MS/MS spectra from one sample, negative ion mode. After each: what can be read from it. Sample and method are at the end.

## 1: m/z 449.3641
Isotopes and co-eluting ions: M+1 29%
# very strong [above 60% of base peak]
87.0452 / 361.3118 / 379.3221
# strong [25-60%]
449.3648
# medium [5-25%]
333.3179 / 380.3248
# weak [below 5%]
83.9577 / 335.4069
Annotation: The ion is C28H49O4-. Likely class: Fatty Acyls. (p = 1.00). Retention 17.8 min. Energy setting: 30.
Peak assignments: 87.0452 C4H7O2- | 361.3118 C24H41O2- (C4H8O2 lost) | 379.3221 C24H43O3- (C4H6O lost) | 449.3648 precursor

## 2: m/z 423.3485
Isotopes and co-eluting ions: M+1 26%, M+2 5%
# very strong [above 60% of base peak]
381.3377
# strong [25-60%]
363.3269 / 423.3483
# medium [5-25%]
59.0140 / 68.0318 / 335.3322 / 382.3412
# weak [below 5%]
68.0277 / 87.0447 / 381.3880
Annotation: The ion is C26H47O4-. Likely class: Fatty Acyls. (p = 1.00). Retention 17.8 min. Energy setting: 30.
Peak assignments: 59.0140 C2H3O2- | 335.3322 C23H43O- (C3H4O3 lost) | 363.3269 C24H43O2- (C2H4O2 lost) | 381.3377 C24H45O3- (C2H2O lost) | 423.3483 precursor

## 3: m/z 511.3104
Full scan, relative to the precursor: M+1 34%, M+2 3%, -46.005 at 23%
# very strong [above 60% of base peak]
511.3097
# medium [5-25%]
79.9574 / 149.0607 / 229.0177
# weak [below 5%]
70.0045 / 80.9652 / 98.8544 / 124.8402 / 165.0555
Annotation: The ion is C28H47O6S-. Likely class: Prenol lipids. (p = 0.98). Retention 15.9 min. Energy setting: 30.
Peak assignments: 80.9652 HO3S- | 149.0607 C9H9O2- | 165.0555 C9H9O3- | 229.0177 C9H9O5S- | 511.3097 precursor

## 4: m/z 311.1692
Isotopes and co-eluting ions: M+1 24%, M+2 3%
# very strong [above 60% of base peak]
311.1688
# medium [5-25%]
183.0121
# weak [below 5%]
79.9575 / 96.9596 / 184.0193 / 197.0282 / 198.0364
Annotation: Likely formula C17H28O3S ([M-H]-, ion C17H27O3S-). (p = 0.99). Retention 18.0 min. Energy setting: 30.
Ranked candidates for C17H28O3S [M-H]-: 4-undecan-3-ylbenzenesulfonic acid, CCCCCCCCC(CC)c1ccc(S(=O)(=O)O)cc1 13% | 4-undecan-6-ylbenzenesulfonic acid, CCCCCC(CCCCC)c1ccc(S(=O)(=O)O)cc1 11% | C11-LAS, CCCCCCC(CCCC)c1ccc(S(=O)(=O)O)cc1 7% | 4-undecan-2-ylbenzenesulfonic acid, CCCCCCCCCC(C)c1ccc(S(=O)(=O)O)cc1 7% | something else 62%
Peak assignments: 183.0121 C8H7O3S- | 184.0193 C8H8O3S-• | 197.0282 C9H9O3S- | 311.1688 precursor

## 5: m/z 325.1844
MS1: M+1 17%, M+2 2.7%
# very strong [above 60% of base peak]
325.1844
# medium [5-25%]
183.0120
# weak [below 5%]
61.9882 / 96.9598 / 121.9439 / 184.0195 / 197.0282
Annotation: Likely formula C18H30O3S ([M-H]-, ion C18H29O3S-). (p = 0.97). Retention 18.0 min. Energy setting: 30.
Ranked candidates for C18H30O3S [M-H]-: 4-dodecan-3-ylbenzenesulfonic acid, CCCCCCCCCC(CC)c1ccc(S(=O)(=O)O)cc1 8% | 4-dodecan-6-ylbenzenesulfonic acid, CCCCCCC(CCCCC)c1ccc(S(=O)(=O)O)cc1 8% | 4-dodecan-2-ylbenzenesulfonic acid, CCCCCCCCCCC(C)c1ccc(S(=O)(=O)O)cc1 6% | Dodecylbenzenesulfonic acid, CCCCCCCCCCCCc1ccc(S(=O)(=O)O)cc1 5% | something else 73%
Peak assignments: 183.0120 C8H7O3S- | 184.0195 C8H8O3S-• | 197.0282 C9H9O3S- | 325.1844 precursor

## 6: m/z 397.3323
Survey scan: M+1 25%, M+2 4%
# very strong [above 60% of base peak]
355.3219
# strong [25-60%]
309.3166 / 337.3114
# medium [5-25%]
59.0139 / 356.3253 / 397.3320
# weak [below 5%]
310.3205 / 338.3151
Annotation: The ion is C24H45O4-. (p = 1.00). Retention 17.9 min. Energy setting: 30.
Peak assignments: 59.0139 C2H3O2- | 309.3166 C21H41O- (C3H4O3 lost) | 337.3114 C22H41O2- (C2H4O2 lost) | 355.3219 C22H43O3- (C2H2O lost) | 397.3320 precursor

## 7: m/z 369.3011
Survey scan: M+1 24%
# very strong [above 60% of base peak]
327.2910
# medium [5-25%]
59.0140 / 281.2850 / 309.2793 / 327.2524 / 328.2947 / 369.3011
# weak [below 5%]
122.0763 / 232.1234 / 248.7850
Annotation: The ion is C22H41O4-. Likely class: Fatty Acyls. (p = 1.00). Retention 16.6 min. Energy setting: 30.
Peak assignments: 59.0140 C2H3O2- | 281.2850 C19H37O- (C3H4O3 lost) | 309.2793 C20H37O2- (C2H4O2 lost) | 327.2910 C20H39O3- (C2H2O lost) | 369.3011 precursor

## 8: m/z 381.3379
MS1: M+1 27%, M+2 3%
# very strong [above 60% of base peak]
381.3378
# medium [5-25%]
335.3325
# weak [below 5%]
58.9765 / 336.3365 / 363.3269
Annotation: The ion is C24H45O3-. Likely class: Fatty Acyls. (p = 0.99). Retention 17.1 min. Energy setting: 30.
Peak assignments: 335.3325 C23H43O- (CH2O2 lost) | 363.3269 C24H43O2- (H2O lost) | 381.3378 precursor

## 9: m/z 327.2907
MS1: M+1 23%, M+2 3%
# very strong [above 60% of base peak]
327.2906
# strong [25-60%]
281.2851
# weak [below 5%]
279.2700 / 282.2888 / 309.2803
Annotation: The ion is C20H39O3-. Likely class: Fatty Acyls. (p = 1.00). Retention 16.0 min. Energy setting: 30.
Peak assignments: 281.2851 C19H37O- (CH2O2 lost) | 327.2906 precursor

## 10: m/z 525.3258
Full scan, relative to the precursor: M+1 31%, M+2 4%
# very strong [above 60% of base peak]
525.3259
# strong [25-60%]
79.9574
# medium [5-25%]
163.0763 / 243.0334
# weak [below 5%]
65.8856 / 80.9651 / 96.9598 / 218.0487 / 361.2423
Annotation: Likely formula C29H50O6S ([M-H]-, ion C29H49O6S-). Likely class: Prenol lipids. (p = 0.99). Retention 16.1 min. Energy setting: 30.
Ranked candidates for C29H50O6S [M-H]-: Cc1c(C)c2c(c(C)c1O)CC(OS(=O)(=O)O)C(C)(CCCC(C)CCCC(C)CCCC(C)C)O2 6% | Cc1c(C)c2c(c(C)c1OS(=O)(=O)O)CCC(C)(CCCC(C)CCCC(C)CCCC(C)CO)O2 (in silico) 5% | Cc1c(C)c2c(c(C)c1OS(=O)(=O)O)CC(O)C(C)(CCCC(C)CCCC(C)CCCC(C)C)O2 (in silico) 3% | something else 86%
Peak assignments: 80.9651 HO3S- | 163.0763 C10H11O2- | 243.0334 C10H11O5S- | 361.2423 C19H37O4S- | 525.3259 precursor

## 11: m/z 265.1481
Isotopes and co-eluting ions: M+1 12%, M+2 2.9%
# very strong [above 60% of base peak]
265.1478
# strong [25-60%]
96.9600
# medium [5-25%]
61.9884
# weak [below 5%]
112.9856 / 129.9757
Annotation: The ion is C12H25O4S-. (p = 1.00). Retention 18.0 min. Energy setting: 30.
Peak assignments: 96.9600 HO4S- | 265.1478 precursor

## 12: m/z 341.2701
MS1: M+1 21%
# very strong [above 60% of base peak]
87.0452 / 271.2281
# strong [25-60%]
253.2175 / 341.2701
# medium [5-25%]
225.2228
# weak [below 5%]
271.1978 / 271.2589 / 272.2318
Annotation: The ion is C20H37O4-. Likely class: Fatty Acyls. (p = 1.00). Retention 15.6 min. Energy setting: 30.
Peak assignments: 87.0452 C4H7O2- | 225.2228 C15H29O- | 253.2175 C16H29O2- (C4H8O2 lost) | 271.2281 C16H31O3- (C4H6O lost) | 341.2701 precursor

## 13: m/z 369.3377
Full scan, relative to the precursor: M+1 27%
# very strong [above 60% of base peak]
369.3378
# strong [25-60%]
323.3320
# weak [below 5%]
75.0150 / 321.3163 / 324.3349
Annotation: The ion is C23H45O3-. Likely class: Fatty Acyls. (p = 1.00). Retention 17.8 min. Energy setting: 30.
Peak assignments: 323.3320 C22H43O- (CH2O2 lost) | 369.3378 precursor

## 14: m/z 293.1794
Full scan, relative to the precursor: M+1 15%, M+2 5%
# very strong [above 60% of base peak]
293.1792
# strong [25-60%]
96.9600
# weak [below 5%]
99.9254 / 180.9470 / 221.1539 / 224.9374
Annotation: Likely formula C14H30O4S ([M-H]-, ion C14H29O4S-). Likely class: Organic sulfuric acids and derivatives. (p = 0.99). Retention 18.0 min. Energy setting: 30.
Ranked candidates for C14H30O4S [M-H]-: sodium-tetradecyl-sulfate, CCCCC(CC)CCC(CC(C)C)OS(=O)(=O)O 44% | Myristyl sulfate, CCCCCCCCCCCCCCOS(=O)(=O)O 16% | 7-methyltridecyl hydrogen sulfate, CCCCCCC(C)CCCCCCOS(=O)(=O)O 7% | tetradecan-3-yl hydrogen sulfate, CCCCCCCCCCCC(CC)OS(=O)(=O)O 3% | something else 30%
Peak assignments: 96.9600 HO4S- | 293.1792 precursor

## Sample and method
Mass spectrometer: Thermo Scientific Q Exactive Plus
Accession: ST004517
